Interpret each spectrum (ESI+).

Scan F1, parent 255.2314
55.055 3 C4H7+
57.070 15 C4H9+
67.055 2 C5H7+
69.070 7 C5H9+
71.086 7 C5H11+
73.029 6 C3H5O2+
74.097 7
81.070 5 C6H9+
83.086 5 C6H11+
85.101 5 C6H13+
89.060 24
93.070 3 C7H9+
95.085 5 C7H11+
97.101 3 C7H13+
109.101 4 C8H13+
121.065 6
133.086 16
149.132 4
195.137 2
232.928 2
239.149 13
255.232 100 C16H31O2+ (precursor)
Assignment: Ion formula C16H31O2+; adduct and structure open. (p = 1.00). Elutes at 444 s.

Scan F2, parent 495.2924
57.070 12 C4H9+
67.055 21 C5H7+
69.070 12 C5H9+
71.086 12 C5H11+
79.054 17 C6H7+
81.070 30 C6H9+
83.085 10 C6H11+
93.070 24 C7H9+
95.086 39 C7H11+
101.060 11 C5H9O2+
107.086 19 C8H11+
109.101 16 C8H13+
115.075 16 C6H11O2+
121.101 34
135.117 21 C10H15+
149.133 15 C11H17+
163.148 12 C12H19+
177.163 10 C13H21+
233.226 20 C17H29+
375.249 26 C21H36NaO4+
435.269 65 C23H40NaO6+ (loss of C2H4O2)
495.290 100 C25H44NaO8+ (precursor)
Assignment: C25H44NaO8+; most likely C25H44O8 as [M+Na]+. No structure assigned. Class: Carboxylic acids and derivatives. (p = 0.96). Elutes at 447 s.

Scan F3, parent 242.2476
55.055 1
57.070 11 C4H9+
67.055 1
69.070 3 C5H9+
71.086 7 C5H11+
74.060 18 C3H8NO+
81.070 2 C6H9+
83.086 2 C6H11+
84.081 1
85.101 4 C6H13+
88.075 1 C4H10NO+
95.085 2 C7H11+
97.101 1 C7H13+
109.101 2 C8H13+
123.117 1
196.134 1
242.248 100 C15H32NO+ (precursor)
Assignment: C15H32NO+; most likely C15H31NO as [M+H]+. No structure assigned. (p = 0.90). Elutes at 445 s.

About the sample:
Sample origin: Homo sapiens
MS platform: Q Exactive
Study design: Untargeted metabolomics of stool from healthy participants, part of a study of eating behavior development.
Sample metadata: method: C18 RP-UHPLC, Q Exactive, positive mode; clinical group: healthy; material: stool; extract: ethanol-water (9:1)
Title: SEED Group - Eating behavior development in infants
